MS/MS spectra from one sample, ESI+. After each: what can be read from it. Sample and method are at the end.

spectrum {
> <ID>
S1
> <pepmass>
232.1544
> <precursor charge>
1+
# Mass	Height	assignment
226.965	24
214.144	37	C11H20NO3+ (loss of H2O)
208.955	32
174.128	31
132.102	77	C6H14NO2+
130.086	39	C6H12NO2+
112.076	37	C6H10NO+
86.096	100	C5H12N+
57.070	32	C4H9+
55.055	26	C4H7+
}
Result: The ion is C11H22NO4+. (p = 1.00). tR 139 s.

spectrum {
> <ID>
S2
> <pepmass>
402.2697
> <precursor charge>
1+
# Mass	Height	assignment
385.242	3
327.202	4	C14H31O8+ (loss of C3H9NO)
177.112	15	C8H17O4+
147.101	3
133.086	56	C6H13O3+
107.070	3
103.075	3
89.060	100	C4H9O2+
87.044	9	C4H7O2+
59.049	9	C3H7O+
}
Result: C17H40NO9+; most likely C17H36O9 as [M+NH4]+. No structure assigned. (p = 0.98). tR 152 s.
Ranked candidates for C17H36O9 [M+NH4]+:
  COCCOCCOCCOCCOCCOCCOCCOCCO 0.23
  OCCOCCOCCOCCCOCCOCCOCCOCCO (in silico) 0.06
  OCCOCCOCCCOCCOCCOCCOCCOCCO (in silico) 0.03
  other 0.68

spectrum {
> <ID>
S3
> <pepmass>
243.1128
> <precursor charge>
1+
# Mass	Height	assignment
243.113	14	precursor
215.118	78	C13H15N2O+ (loss of CO)
197.107	5	C13H13N2+ (loss of CH2O2)
187.123	100	C12H15N2+ (loss of C2O2)
170.096	17	C12H12N+ (loss of C2H3NO2)
160.112	49	C11H14N+ (loss of C3HNO2)
152.058	9
114.055	6	C5H8NO2+
91.054	12	C7H7+
68.050	4	C4H6N+
}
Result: The ion is C14H15N2O2+. (p = 1.00). tR 156 s.

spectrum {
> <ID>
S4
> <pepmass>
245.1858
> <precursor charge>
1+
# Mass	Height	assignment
217.134	18
172.112	10
154.074	33
132.102	15	C6H14NO2+
120.081	74	C8H10N+
115.075	8	C6H11O2+
98.060	12	C5H8NO+
87.044	6	C4H7O2+
86.096	18	C5H12N+
70.065	100	C4H8N+
}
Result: C12H25N2O3+; most likely C12H24N2O3 as [M+H]+. No structure assigned. (p = 0.94). tR 158 s.
Ranked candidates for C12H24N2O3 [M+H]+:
  Isoleucylisoleucine, CCC(C)C(N)C(=O)NC(C(=O)O)C(C)CC 0.08
  H-Leu-Ile-OH, CCC(C)C(NC(=O)C(N)CC(C)C)C(=O)O 0.06
  Leucylleucine, CC(C)CC(N)C(=O)NC(CC(C)C)C(=O)O 0.05
  H-Ile-Leu-OH, CCC(C)C(N)C(=O)NC(CC(C)C)C(=O)O 0.04
  other 0.77

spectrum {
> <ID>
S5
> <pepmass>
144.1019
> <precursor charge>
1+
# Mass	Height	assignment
144.102	33	precursor
122.019	36
121.966	20
102.055	63	C4H8NO2+ (loss of C3H6)
98.060	11	C5H8NO+ (loss of C2H6O)
88.039	25	C3H6NO2+ (loss of C4H8)
84.959	10
84.081	100	C5H10N+ (loss of C2H4O2)
84.044	13	C4H6NO+ (loss of C3H8O)
57.070	8	C4H9+ (loss of C3H5NO2)
}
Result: The ion is C7H14NO2+. (p = 1.00). tR 159 s.

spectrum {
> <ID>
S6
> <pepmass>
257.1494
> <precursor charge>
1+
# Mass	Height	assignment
225.123	42	C11H17N2O3+ (loss of CH4O)
197.128	70	C10H17N2O2+ (loss of C2H4O2)
146.118	6	C7H16NO2+
141.066	7	C6H9N2O2+
129.065	9	C5H9N2O2+
128.070	7	C6H10NO2+
116.070	5	C5H10NO2+
86.096	100	C5H12N+
84.044	45	C4H6NO+
70.065	5	C4H8N+
}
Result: C12H21N2O4+; most likely C12H20N2O4 as [M+H]+. No structure assigned. (p = 0.92). tR 159 s.

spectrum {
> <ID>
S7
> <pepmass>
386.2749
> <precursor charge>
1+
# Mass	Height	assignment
147.102	21	C7H15O3+
133.086	48	C6H13O3+
117.055	12	C5H9O3+
103.075	32	C5H11O2+
103.039	24	C4H7O3+
101.060	8	C5H9O2+
89.060	100	C4H9O2+
87.044	84	C4H7O2+
59.049	57	C3H7O+
58.065	8
}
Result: C17H40NO8+; most likely C17H36O8 as [M+NH4]+. No structure assigned. Class: Organooxygen compounds. (p = 0.93). tR 160 s.
Ranked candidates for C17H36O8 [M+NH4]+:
  CC(CO)OCC(C)OCC(C)OCCOCCOCCOCCO (in silico) 0.15
  CCCOCCOCCOCCOCCOCCOCCOCCO 0.04
  other 0.81

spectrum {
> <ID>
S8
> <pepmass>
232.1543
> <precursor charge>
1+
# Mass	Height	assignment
214.144	29	C11H20NO3+ (loss of H2O)
168.138	15	C10H18NO+ (loss of CH2O2 + H2O)
132.102	73	C6H14NO2+
130.086	28	C6H12NO2+
112.076	31	C6H10NO+
86.096	100	C5H12N+
83.049	10	C5H7O+
74.024	9	C2H4NO2+
57.070	13	C4H9+
55.054	19	C4H7+
}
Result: The ion is C11H22NO4+. (p = 1.00). tR 160 s.

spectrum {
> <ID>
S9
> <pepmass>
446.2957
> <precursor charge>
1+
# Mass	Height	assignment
429.270	2
177.112	14	C8H17O4+
147.102	4
133.086	57	C6H13O3+
131.070	3
107.070	3
103.075	3
89.060	100	C4H9O2+
87.044	10	C4H7O2+
59.049	7	C3H7O+
}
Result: C19H44NO10+; most likely C19H40O10 as [M+NH4]+. No structure assigned. Class: Organooxygen compounds. (p = 0.99). tR 161 s.
Ranked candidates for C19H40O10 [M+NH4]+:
  CC(O)COCCOCCOCCOCCOCCOCCOCCOCCO 0.27
  CC(CO)OCCOCCOCCOCCOCCOCCOCCOCCO (in silico) 0.09
  nonaethylene glycol monomethyl ether, COCCOCCOCCOCCOCCOCCOCCOCCOCCO 0.07
  OCCCOCCOCCOCCOCCOCCOCCOCCOCCO (in silico) 0.04
  other 0.53

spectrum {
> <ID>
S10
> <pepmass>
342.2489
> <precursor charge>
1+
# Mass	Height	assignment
325.223	8	C15H33O7+ (loss of NH3)
213.123	12
179.117	9
147.102	29	C7H15O3+
133.086	32	C6H13O3+
103.075	52	C5H11O2+
89.060	96	C4H9O2+
87.044	10	C4H7O2+
86.060	7
59.049	100	C3H7O+
}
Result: C15H36NO7+; most likely C15H32O7 as [M+NH4]+. No structure assigned. (p = 0.97). tR 162 s.
Ranked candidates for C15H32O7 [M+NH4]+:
  CCOCCOCCOCCOCCOCCOCCOC 0.11
  COCCOCCCOCCOCCOCCOCCOC (in silico) 0.08
  OCCCOCCCOCCCOCCOCCOCCO (in silico) 0.03
  other 0.78

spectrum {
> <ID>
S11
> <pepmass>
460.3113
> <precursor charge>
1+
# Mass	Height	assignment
177.112	13	C8H17O4+
147.102	9	C7H15O3+
133.086	57	C6H13O3+
131.070	4
103.075	11	C5H11O2+
103.039	20	C4H7O3+
89.060	100	C4H9O2+
87.044	14	C4H7O2+
73.028	6	C3H5O2+
59.049	16	C3H7O+
}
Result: C20H46NO10+; most likely C20H42O10 as [M+NH4]+. No structure assigned. (p = 0.98). tR 162 s.
Ranked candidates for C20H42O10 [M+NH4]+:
  CC(O)COC(C)COCCOCCOCCOCCOCCOCCOCCO (in silico) 0.09
  CC(CO)OCC(C)OCCOCCOCCOCCOCCOCCOCCO (in silico) 0.06
  other 0.85

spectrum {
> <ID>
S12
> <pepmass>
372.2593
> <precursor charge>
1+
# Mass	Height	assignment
186.075	5	C8H12NO4+
177.112	10	C8H17O4+
147.102	33	C7H15O3+
133.086	53	C6H13O3+
103.075	80	C5H11O2+
89.060	100	C4H9O2+
87.044	10	C4H7O2+
86.096	7
73.065	6	C4H9O+
59.049	89	C3H7O+
}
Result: C16H38NO8+; most likely C16H34O8 as [M+NH4]+. No structure assigned. Class: Organooxygen compounds. (p = 0.97). tR 163 s.
Ranked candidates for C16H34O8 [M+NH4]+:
  COCCOCCOCCOCCOCCOCCOCCOC 0.08
  CC(O)COC(C)COCCOCCOCCOCCOCCO (in silico) 0.06
  OCCCOCCOCCOCCOCCOCCOCCCO 0.04
  other 0.82

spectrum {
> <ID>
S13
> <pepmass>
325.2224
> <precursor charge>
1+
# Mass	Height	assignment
293.149	8
265.154	12
197.128	7
147.101	17	C7H15O3+
133.086	22	C6H13O3+
103.075	39	C5H11O2+
101.060	6	C5H9O2+
89.060	94	C4H9O2+
87.044	8	C4H7O2+
59.049	100	C3H7O+
}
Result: C15H33O7+; most likely C15H32O7 as [M+H]+. No structure assigned. (p = 0.97). tR 163 s.
Ranked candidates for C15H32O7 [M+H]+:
  OCCCOCCCOCCCOCCOCCOCCO (in silico) 0.06
  CCOCCOCCOCCOCCOCCOCCOC 0.05
  COCCOCCCOCCOCCOCCOCCOC (in silico) 0.03
  other 0.86

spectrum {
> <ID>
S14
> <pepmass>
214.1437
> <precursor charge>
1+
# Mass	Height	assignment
149.940	6
132.102	50	C6H14NO2+ (loss of C5H6O)
130.086	17	C6H12NO2+ (loss of C5H8O)
112.076	20	C6H10NO+
86.096	100	C5H12N+
83.049	10	C5H7O+
74.024	11	C2H4NO2+
72.081	7	C4H10N+
57.070	10	C4H9+
55.054	25	C4H7+
}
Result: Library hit: CCC=CC(=O)NC(CC(C)C)C(=O)O; C11H19NO3; [M+H]+. Stereochemistry is not determined. May be an in-source fragment of S8. tR 163 s.

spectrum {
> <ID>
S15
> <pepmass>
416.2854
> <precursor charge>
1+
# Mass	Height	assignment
399.260	3
191.127	5	C9H19O4+
177.112	11	C8H17O4+
147.102	10	C7H15O3+
133.086	55	C6H13O3+
131.070	2
103.075	12	C5H11O2+
89.060	100	C4H9O2+
87.044	9	C4H7O2+
59.049	21	C3H7O+
}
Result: C18H42NO9+; most likely C18H38O9 as [M+NH4]+. No structure assigned. (p = 0.99). tR 164 s.
Ranked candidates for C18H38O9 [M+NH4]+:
  CC(O)COC(C)COCCOCCOCCOCCOCCOCCO (in silico) 0.13
  COCCOCCOCCOCCOCCOCCOCCOCCCO 0.05
  COCCOCCOCCOCCOCCOCCOCCOCCOC 0.05
  CC(CO)OCC(C)OCCOCCOCCOCCOCCOCCO (in silico) 0.03
  other 0.74

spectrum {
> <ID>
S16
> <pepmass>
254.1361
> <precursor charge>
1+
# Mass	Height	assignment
254.136	100	precursor
249.065	6
236.125	4	C11H19NNaO3+ (loss of H2O)
231.054	12
217.039	4
213.160	4
199.028	3
141.052	14	C5H10NaO3+
87.044	6	C4H7O2+
86.096	8	C5H12N+
}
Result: C11H21NNaO4+; most likely C11H21NO4 as [M+Na]+. No structure assigned. Another ion of the same compound would help confirm this. (p = 0.91). tR 164 s.

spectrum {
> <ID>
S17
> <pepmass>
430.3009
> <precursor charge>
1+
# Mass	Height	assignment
191.127	7	C9H19O4+
177.112	9	C8H17O4+
147.102	18	C7H15O3+
133.086	49	C6H13O3+
117.055	9	C5H9O3+
103.075	23	C5H11O2+
103.039	31	C4H7O3+
89.060	100	C4H9O2+
87.044	52	C4H7O2+
59.049	39	C3H7O+
}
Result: C19H44NO9+; most likely C19H40O9 as [M+NH4]+. No structure assigned. (p = 0.97). tR 164 s.

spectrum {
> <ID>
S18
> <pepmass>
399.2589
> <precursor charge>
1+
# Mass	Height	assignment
177.112	6	C8H17O4+
147.102	7	C7H15O3+
133.086	44	C6H13O3+
107.070	3
103.075	11	C5H11O2+
101.060	3
89.060	100	C4H9O2+
87.044	8	C4H7O2+
86.096	4
59.049	19	C3H7O+
}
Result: C18H39O9+; most likely C18H38O9 as [M+H]+. No structure assigned. (p = 0.99). tR 165 s.

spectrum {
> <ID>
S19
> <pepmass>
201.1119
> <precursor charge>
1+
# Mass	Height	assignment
201.112	69	precursor
151.075	73	C9H11O2+ (loss of CH6O2)
137.096	99	C9H13O+ (loss of CH2O2 + H2O)
137.060	94	C8H9O2+ (loss of C2H8O2)
123.080	96	C8H11O+ (loss of C2H6O3)
119.085	100	C9H11+ (loss of CH6O4)
109.065	56	C7H9O+ (loss of C3H8O3)
95.085	64	C7H11+
91.054	33	C7H7+
81.070	57	C6H9+
}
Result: C10H17O4+; most likely C10H16O4 as [M+H]+. No structure assigned. (p = 0.73). tR 165 s.

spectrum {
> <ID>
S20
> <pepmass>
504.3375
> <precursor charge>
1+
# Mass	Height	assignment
177.112	13	C8H17O4+
147.102	7	C7H15O3+
133.086	57	C6H13O3+
131.070	4
103.075	9	C5H11O2+
103.039	4	C4H7O3+
89.060	100	C4H9O2+
87.044	13	C4H7O2+
73.028	11	C3H5O2+
59.049	14	C3H7O+
}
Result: C22H50NO11+; most likely C22H46O11 as [M+NH4]+. No structure assigned. (p = 0.99). tR 165 s.
Ranked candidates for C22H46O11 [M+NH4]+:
  CC(O)COC(C)COCCOCCOCCOCCOCCOCCOCCOCCO (in silico) 0.08
  COCCOCCOCCOCCOCCOCCOCCOCCOCCOCCOC 0.08
  COCCOCCOCCOCCOCCOCCOCCOCCOCCOCCCO 0.03
  other 0.81

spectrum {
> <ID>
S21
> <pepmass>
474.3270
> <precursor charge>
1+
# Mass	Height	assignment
191.127	6	C9H19O4+
177.112	11	C8H17O4+
147.102	15	C7H15O3+
133.086	53	C6H13O3+
117.054	7	C5H9O3+
103.075	18	C5H11O2+
103.039	15	C4H7O3+
89.060	100	C4H9O2+
87.044	20	C4H7O2+
59.049	32	C3H7O+
}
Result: C21H48NO10+; most likely C21H44O10 as [M+NH4]+. No structure assigned. Class: Organooxygen compounds. (p = 0.98). tR 165 s.
Ranked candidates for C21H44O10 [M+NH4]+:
  CCOCCOCCOCCOCCOCCOCCOCCOCCOCCOC 0.12
  other 0.88

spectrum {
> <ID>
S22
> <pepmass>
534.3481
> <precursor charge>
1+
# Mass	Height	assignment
409.235	3
177.112	12	C8H17O4+
148.004	5
147.101	3
133.086	58	C6H13O3+
131.070	5	C6H11O3+
103.075	3
89.060	100	C4H9O2+
87.044	16	C4H7O2+
59.049	6	C3H7O+
}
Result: C23H52NO12+; most likely C23H48O12 as [M+NH4]+. No structure assigned. (p = 0.99). tR 166 s.
Ranked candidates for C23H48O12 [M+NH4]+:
  CC(O)COCCOCCOCCOCCOCCOCCOCCOCCOCCOCCO 0.30
  COCCOCCOCCOCCOCCOCCOCCOCCOCCOCCOCCO 0.28
  OCCCOCCOCCOCCOCCOCCOCCOCCOCCOCCOCCO 0.12
  CC(CO)OCCOCCOCCOCCOCCOCCOCCOCCOCCOCCO (in silico) 0.03
  other 0.27

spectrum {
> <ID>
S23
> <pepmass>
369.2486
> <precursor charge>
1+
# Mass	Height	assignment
191.127	4
147.102	14	C7H15O3+
133.086	34	C6H13O3+
107.070	3
103.075	29	C5H11O2+
101.060	5	C5H9O2+
89.060	100	C4H9O2+
87.044	9	C4H7O2+
70.065	3
59.049	56	C3H7O+
}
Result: C17H37O8+; most likely C17H36O8 as [M+H]+. No structure assigned. (p = 0.98). tR 167 s.

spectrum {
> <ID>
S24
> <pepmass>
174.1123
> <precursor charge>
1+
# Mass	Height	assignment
146.117	13	C7H16NO2+ (loss of CO)
146.081	3
142.086	2
114.091	53	C6H12NO+ (loss of C2H4O2)
114.055	4
86.096	100	C5H12N+ (loss of C3H4O3)
86.060	3
72.044	3
69.070	48	C5H9+
58.029	2
}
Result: C8H16NO3+; most likely C8H15NO3 as [M+H]+. No structure assigned. Class: Carboxylic acids and derivatives. (p = 0.97). tR 167 s.

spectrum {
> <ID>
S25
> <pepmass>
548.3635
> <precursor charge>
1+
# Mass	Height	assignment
177.112	13	C8H17O4+
147.101	6	C7H15O3+
133.086	57	C6H13O3+
131.070	3
107.070	3
103.075	6	C5H11O2+
89.060	100	C4H9O2+
87.044	14	C4H7O2+
73.028	3
59.049	11	C3H7O+
}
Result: C24H54NO12+; most likely C24H50O12 as [M+NH4]+. No structure assigned. (p = 0.93). tR 168 s.
Ranked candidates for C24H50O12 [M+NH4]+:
  CCOCCOCCOCCOCCOCCOCCOCCOCCOCCOCCOCCO (in silico) 0.13
  other 0.87

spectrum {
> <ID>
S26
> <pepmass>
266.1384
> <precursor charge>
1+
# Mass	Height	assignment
248.127	9	C14H18NO3+ (loss of H2O)
202.122	7	C13H16NO+ (loss of CH2O2 + H2O)
192.065	11	C10H10NO3+ (loss of C4H10O)
181.097	12
166.086	64	C9H12NO2+
146.060	19	C9H8NO+
143.085	9
120.081	100	C8H10N+
57.070	6	C4H9+
55.054	9	C4H7+
}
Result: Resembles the [M+H]+ spectrum of 3-hydroxyundecanoyl phenylalanine (CCCCCCCCC(O)CC(=O)NC(Cc1ccccc1)C(=O)O, m/z 350.2326); the precursor differs by -C6H12. (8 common, 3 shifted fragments) Ion C14H20NO4+, neutral C14H19NO4. The scaffold is a hypothesis. tR 168 s.

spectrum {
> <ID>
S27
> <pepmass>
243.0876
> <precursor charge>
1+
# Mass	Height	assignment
243.087	100	precursor
216.077	20	C11H10N3O2+ (loss of HCN)
215.118	3
200.081	3	C11H10N3O+ (loss of HNCO)
198.066	8	C11H8N3O+ (loss of CH3NO)
187.123	3
172.087	26	C10H10N3+ (loss of C2HNO2)
160.112	2
130.086	4
113.071	4
}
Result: C12H10N4O2, [M+H]+: lumichrome or an isomer (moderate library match). Cc1cc2nc3nc(O)nc(O)c3nc2cc1C. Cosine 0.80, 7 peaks. tR 169 s.

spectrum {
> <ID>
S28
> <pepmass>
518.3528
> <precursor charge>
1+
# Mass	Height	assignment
191.127	5	C9H19O4+
177.112	12	C8H17O4+
147.102	13	C7H15O3+
133.086	51	C6H13O3+
103.075	17	C5H11O2+
103.039	5	C4H7O3+
89.060	100	C4H9O2+
87.044	15	C4H7O2+
73.028	5	C3H5O2+
59.049	29	C3H7O+
}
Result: C23H52NO11+; most likely C23H48O11 as [M+NH4]+. No structure assigned. Class: Organooxygen compounds. (p = 0.96). tR 169 s.

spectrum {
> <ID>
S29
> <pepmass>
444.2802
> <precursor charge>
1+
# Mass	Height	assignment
147.102	24	C7H15O3+
133.086	40	C6H13O3+
117.054	9	C5H9O3+
103.075	32	C5H11O2+
103.039	17	C4H7O3+
101.060	16	C5H9O2+
89.060	96	C4H9O2+
87.044	100	C4H7O2+
73.028	18	C3H5O2+
59.049	65	C3H7O+
}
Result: C19H42NO10+; most likely C19H38O10 as [M+NH4]+. No structure assigned. (p = 0.96). tR 169 s.
Ranked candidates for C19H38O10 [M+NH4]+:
  COCCOCCOCCOCCOCCOCCOCCOCCC(=O)OC 0.32
  other 0.68

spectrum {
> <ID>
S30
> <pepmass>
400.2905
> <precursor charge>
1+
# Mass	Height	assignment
271.165	29
158.081	56	C7H12NO3+
147.102	29	C7H15O3+
133.086	32	C6H13O3+
103.075	50	C5H11O2+
89.060	96	C4H9O2+
87.044	27	C4H7O2+
86.060	17
73.028	25	C3H5O2+
59.049	100	C3H7O+
}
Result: The ion is C18H42NO8+. (p = 0.99). tR 169 s.

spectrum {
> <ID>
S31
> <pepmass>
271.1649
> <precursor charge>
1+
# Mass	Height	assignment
225.160	21	C12H21N2O2+ (loss of CH2O2)
197.128	61	C10H17N2O2+ (loss of C3H6O2)
111.055	17	C5H7N2O+
102.055	55	C4H8NO2+
86.096	100	C5H12N+
85.076	44	C4H9N2+
85.065	27	C5H9O+
84.081	47	C5H10N+
84.044	90	C4H6NO+
57.070	27	C4H9+
}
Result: Level 4: C13H23N2O4+. tR 171 s.

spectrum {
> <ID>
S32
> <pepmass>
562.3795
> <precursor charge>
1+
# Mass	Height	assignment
191.127	5	C9H19O4+
177.112	10	C8H17O4+
147.101	10	C7H15O3+
133.086	56	C6H13O3+
131.070	3
103.075	12	C5H11O2+
101.060	5	C5H9O2+
89.060	100	C4H9O2+
87.044	14	C4H7O2+
59.049	22	C3H7O+
}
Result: C25H56NO12+; most likely C25H52O12 as [M+NH4]+. No structure assigned. (p = 0.99). tR 171 s.
Ranked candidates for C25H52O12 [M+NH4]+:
  CC(C)OCCOCCOCCOCCOCCOCCOCCOCCOCCOCCOCCO 0.06
  CCOCCOCCOCCOCCOCCOCCOCCOCCOCCOCCOCCOC 0.05
  CC(COCCOCCOCCOCCOCCO)OCC(C)OCC(C)OCCOCCOCCO (in silico) 0.04
  other 0.85

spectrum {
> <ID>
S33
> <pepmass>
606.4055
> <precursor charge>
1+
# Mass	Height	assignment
191.128	4
177.112	11	C8H17O4+
147.101	10	C7H15O3+
133.086	54	C6H13O3+
131.070	4
103.075	11	C5H11O2+
101.060	4	C5H9O2+
89.060	100	C4H9O2+
87.044	14	C4H7O2+
59.049	19	C3H7O+
}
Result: C27H60NO13+; most likely C27H56O13 as [M+NH4]+. No structure assigned. (p = 0.99). tR 171 s.

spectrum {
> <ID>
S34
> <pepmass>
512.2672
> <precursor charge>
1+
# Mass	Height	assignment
494.256	26	C26H40NO6S+ (loss of H2O)
476.247	19	C26H38NO5S+ (loss of 2 H2O)
369.242	54	C24H33O3+
351.232	100	C24H31O2+
333.221	58	C24H29O+
323.237	29	C23H31O+
305.226	21	C23H29+
209.132	22	C16H17+
208.063	16	C7H14NO4S+
126.022	62	C2H8NO3S+
}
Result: The ion is C26H42NO7S+. (p = 0.99). tR 172 s.

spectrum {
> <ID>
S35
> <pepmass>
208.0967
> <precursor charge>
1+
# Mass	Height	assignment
180.101	7	C10H14NO2+ (loss of CO)
148.076	25	C9H10NO+ (loss of C2H4O2)
143.997	3
121.065	3	C8H9O+ (loss of C3H5NO2)
120.081	100	C8H10N+ (loss of C3H4O3)
105.070	6
103.054	3	C8H7+
102.970	2
84.960	11
73.065	3
}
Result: Level 3: related to the [M+H]+ ion of 3-hydroxypentanoyl phenylalanine, CCC(O)CC(=O)NC(Cc1ccccc1)C(=O)O, with -C3H6O (-58.0419 Da). 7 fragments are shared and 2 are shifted. That gives C11H13NO3 ([M+H]+). The scaffold is a hypothesis. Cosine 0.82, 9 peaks. tR 172 s.

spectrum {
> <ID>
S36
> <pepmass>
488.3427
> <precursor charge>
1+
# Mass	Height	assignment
191.127	8	C9H19O4+
177.112	7	C8H17O4+
147.102	27	C7H15O3+
133.086	42	C6H13O3+
103.075	35	C5H11O2+
101.060	9	C5H9O2+
89.060	100	C4H9O2+
87.044	15	C4H7O2+
73.028	8	C3H5O2+
59.049	61	C3H7O+
}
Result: C22H50NO10+; most likely C22H46O10 as [M+NH4]+. No structure assigned. Class: Organooxygen compounds. (p = 0.98). tR 172 s.
Ranked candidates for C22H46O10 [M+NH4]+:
  CCCOCCOCCOCCOCCOCCOCCOCCOCCOCCOC 0.28
  COCCOCCOCCOCCOCCOCCOCCOCCOCCOC(C)C 0.11
  other 0.61

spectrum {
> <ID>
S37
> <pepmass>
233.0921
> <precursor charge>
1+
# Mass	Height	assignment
233.092	100	precursor
215.081	2	C12H11N2O2+ (loss of H2O)
205.061	21	C10H9N2O3+ (loss of C2H4)
187.050	11	C10H7N2O2+ (loss of C2H6O)
183.101	1
159.055	2	C9H7N2O+ (loss of C3H6O2)
151.075	6	C9H11O2+ (loss of C3H2N2O)
123.080	3	C8H11O+
120.081	3	C8H10N+
105.070	1	C8H9+
}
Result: The ion is C12H13N2O3+. (p = 1.00). tR 172 s.

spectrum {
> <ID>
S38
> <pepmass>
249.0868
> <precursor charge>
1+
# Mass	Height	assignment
249.087	100	precursor
231.076	2	C12H11N2O3+ (loss of H2O)
221.056	19	C10H9N2O4+ (loss of C2H4)
203.045	12	C10H7N2O3+ (loss of C2H6O)
175.050	1	C9H7N2O2+ (loss of C3H6O2)
120.081	2	C8H10N+
91.054	1
}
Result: C12H13N2O4+; most likely C12H12N2O4 as [M+H]+. No structure assigned. (p = 0.98). tR 173 s.
Ranked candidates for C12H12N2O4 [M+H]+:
  Hydroxynalidixic acid, CCn1cc(C(=O)O)c(=O)c2ccc(CO)nc21 0.10
  CCn1cc(C(=O)O)c(=O)c2cc(O)c(C)nc21 0.04
  other 0.86

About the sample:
Source given for the study: community of organisms
Acquired on: Q Exactive Plus
Preparation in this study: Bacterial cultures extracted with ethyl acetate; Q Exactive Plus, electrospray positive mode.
Extract: ethyl acetate
Material: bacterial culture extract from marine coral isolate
Method: Q Exactive Plus, positive ESI
Title: 18 Bacterial Strains 03092020
Repository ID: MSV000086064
